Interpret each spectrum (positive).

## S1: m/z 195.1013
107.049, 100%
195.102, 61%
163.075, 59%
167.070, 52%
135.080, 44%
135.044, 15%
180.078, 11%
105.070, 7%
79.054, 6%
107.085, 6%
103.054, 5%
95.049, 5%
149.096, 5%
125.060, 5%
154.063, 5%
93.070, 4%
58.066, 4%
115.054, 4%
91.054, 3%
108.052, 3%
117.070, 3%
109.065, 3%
Composition C11H15O3+; not identified further. Eluted at 2.5 min.
Peak assignments: 195.102 C11H15O3+ (precursor); 180.078 C10H12O3+•; 167.070 C9H11O3+ loss of C2H4; 163.075 C10H11O2+ loss of CH4O; 149.096 C10H13O+ loss of CH2O2; 135.080 C9H11O+ loss of C2H4O2; 135.044 C8H7O2+ loss of C3H8O; 125.060 C7H9O2+ loss of C4H6O; 107.085 C8H11+ loss of C3H4O3; 107.049 C7H7O+ loss of C4H8O2; 105.070 C8H9+ loss of C3H6O3; 103.054 C8H7+ loss of C3H8O3; 95.049 C6H7O+; 93.070 C7H9+; 79.054 C6H7+

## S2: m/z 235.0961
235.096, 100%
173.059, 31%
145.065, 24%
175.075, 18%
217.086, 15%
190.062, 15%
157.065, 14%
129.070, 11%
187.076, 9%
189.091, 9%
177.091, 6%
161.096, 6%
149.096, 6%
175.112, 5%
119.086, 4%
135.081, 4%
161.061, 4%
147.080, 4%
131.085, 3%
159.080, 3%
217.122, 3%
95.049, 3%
Composition C13H15O4+; not identified further. Eluted at 2.5 min.
Peak assignments: 235.096 C13H15O4+ (precursor); 217.086 C13H13O3+ loss of H2O; 190.062 C11H10O3+•; 189.091 C12H13O2+ loss of CH2O2; 187.076 C12H11O2+ loss of CH4O2; 177.091 C11H13O2+ loss of C2H2O2; 175.075 C11H11O2+ loss of C2H4O2; 173.059 C11H9O2+ loss of C2H6O2; 161.096 C11H13O+ loss of C2H2O3; 161.061 C10H9O2+ loss of C3H6O2; 159.080 C11H11O+ loss of C2H4O3; 157.065 C11H9O+ loss of C2H6O3; 149.096 C10H13O+ loss of C3H2O3; 147.080 C10H11O+ loss of C3H4O3; 145.065 C10H9O+ loss of C3H6O3; 135.081 C9H11O+; 131.085 C10H11+; 129.070 C10H9+; 119.086 C9H11+; 95.049 C6H7O+

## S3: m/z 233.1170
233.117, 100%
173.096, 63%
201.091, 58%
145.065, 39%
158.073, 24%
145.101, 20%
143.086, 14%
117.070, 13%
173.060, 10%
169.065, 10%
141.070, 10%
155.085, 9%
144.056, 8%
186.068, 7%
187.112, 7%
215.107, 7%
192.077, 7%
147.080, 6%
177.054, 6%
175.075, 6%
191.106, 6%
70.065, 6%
Composition C14H17O3+; not identified further. Eluted at 2.5 min.
Peak assignments: 233.117 C14H17O3+ (precursor); 215.107 C14H15O2+ loss of H2O; 201.091 C13H13O2+ loss of CH4O; 192.077 C11H12O3+•; 191.106 C12H15O2+ loss of C2H2O; 187.112 C13H15O+ loss of CH2O2; 186.068 C12H10O2+•; 177.054 C10H9O3+ loss of C4H8; 175.075 C11H11O2+ loss of C3H6O; 173.096 C12H13O+ loss of C2H4O2; 173.060 C11H9O2+ loss of C3H8O; 169.065 C12H9O+ loss of C2H8O2; 158.073 C11H10O+•; 155.085 C12H11+ loss of C2H6O3; 147.080 C10H11O+ loss of C4H6O2; 145.101 C11H13+ loss of C3H4O3; 145.065 C10H9O+ loss of C4H8O2; 144.056 C10H8O+•; 143.086 C11H11+ loss of C3H6O3; 141.070 C11H9+ loss of C3H8O3; 117.070 C9H9+

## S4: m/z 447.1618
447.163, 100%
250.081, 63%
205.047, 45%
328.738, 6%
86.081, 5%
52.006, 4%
Composition C21H28NaO9+; not identified further. Eluted at 2.5 min.
Peak assignments: 447.163 C21H28NaO9+ (precursor); 250.081 C11H15NaO5+•; 205.047 C9H10NaO4+

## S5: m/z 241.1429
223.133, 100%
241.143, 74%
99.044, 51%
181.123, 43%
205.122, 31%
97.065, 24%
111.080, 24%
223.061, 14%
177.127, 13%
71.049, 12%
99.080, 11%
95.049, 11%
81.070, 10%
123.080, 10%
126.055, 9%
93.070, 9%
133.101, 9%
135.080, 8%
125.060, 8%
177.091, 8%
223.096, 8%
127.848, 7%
Composition C13H21O4+; not identified further. Eluted at 2.5 min.
Peak assignments: 241.143 C13H21O4+ (precursor); 223.133 C13H19O3+ loss of H2O; 205.122 C13H17O2+ loss of 2 H2O; 181.123 C11H17O2+ loss of C2H4O2; 177.127 C12H17O+ loss of CH2O2 + H2O; 177.091 C11H13O2+ loss of C2H8O2; 135.080 C9H11O+; 133.101 C10H13+; 125.060 C7H9O2+; 123.080 C8H11O+; 111.080 C7H11O+; 99.080 C6H11O+; 99.044 C5H7O2+; 97.065 C6H9O+; 95.049 C6H7O+; 93.070 C7H9+; 81.070 C6H9+; 71.049 C4H7O+

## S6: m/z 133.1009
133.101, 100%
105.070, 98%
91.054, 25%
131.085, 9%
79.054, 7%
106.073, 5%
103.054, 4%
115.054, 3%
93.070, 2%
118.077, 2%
Composition C10H13+; not identified further. Eluted at 2.5 min.
Peak assignments: 133.101 C10H13+ (precursor); 105.070 C8H9+ loss of C2H4; 103.054 C8H7+ loss of C2H6; 91.054 C7H7+ loss of C3H6; 79.054 C6H7+ loss of C4H6

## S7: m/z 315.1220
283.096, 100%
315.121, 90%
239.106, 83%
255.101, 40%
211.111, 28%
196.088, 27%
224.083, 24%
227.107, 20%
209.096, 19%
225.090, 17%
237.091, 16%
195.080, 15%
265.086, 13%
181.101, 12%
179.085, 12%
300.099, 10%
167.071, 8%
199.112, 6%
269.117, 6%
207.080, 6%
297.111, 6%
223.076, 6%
Composition C18H19O5+; not identified further. Eluted at 2.5 min.
Peak assignments: 315.121 C18H19O5+ (precursor); 300.099 C17H16O5+•; 297.111 C18H17O4+ loss of H2O; 283.096 C17H15O4+ loss of CH4O; 269.117 C17H17O3+ loss of CH2O2; 265.086 C17H13O3+ loss of CH6O2; 255.101 C16H15O3+ loss of C2H4O2; 239.106 C16H15O2+ loss of C2H4O3; 237.091 C16H13O2+ loss of C2H6O3; 227.107 C15H15O2+ loss of C3H4O3; 225.090 C15H13O2+ loss of C3H6O3; 224.083 C15H12O2+•; 223.076 C15H11O2+ loss of C3H8O3; 211.111 C15H15O+; 209.096 C15H13O+; 207.080 C15H11O+; 199.112 C14H15O+; 196.088 C14H12O+•; 195.080 C14H11O+; 181.101 C14H13+; 179.085 C14H11+

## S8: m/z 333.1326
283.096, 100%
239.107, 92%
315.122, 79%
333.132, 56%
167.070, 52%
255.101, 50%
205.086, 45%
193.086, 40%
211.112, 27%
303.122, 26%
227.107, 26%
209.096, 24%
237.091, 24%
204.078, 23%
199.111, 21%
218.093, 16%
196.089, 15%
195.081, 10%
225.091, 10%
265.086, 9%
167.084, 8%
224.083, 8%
Composition C18H21O6+; not identified further. Eluted at 2.6 min.
Peak assignments: 333.132 C18H21O6+ (precursor); 315.122 C18H19O5+ loss of H2O; 303.122 C17H19O5+ loss of CH2O; 283.096 C17H15O4+ loss of CH6O2; 265.086 C17H13O3+ loss of CH8O3; 255.101 C16H15O3+ loss of C2H6O3; 239.107 C16H15O2+ loss of C2H6O4; 237.091 C16H13O2+ loss of C2H8O4; 227.107 C15H15O2+; 225.091 C15H13O2+; 218.093 C13H14O3+•; 211.112 C15H15O+; 209.096 C15H13O+; 205.086 C12H13O3+; 204.078 C12H12O3+•; 199.111 C14H15O+; 196.089 C14H12O+•; 195.081 C14H11O+; 193.086 C11H13O3+; 167.070 C9H11O3+

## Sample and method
Organism or sample type: Homo sapiens
Acquired on: Q Exactive
Run details: treatment: sleep restriction/sleep loss; time: visit 2; extract: ethanol-water (9:1); material: stool; method: C18 reverse phase, positive mode, Q Exactive
Study: ONR Primary - Stool
MassIVE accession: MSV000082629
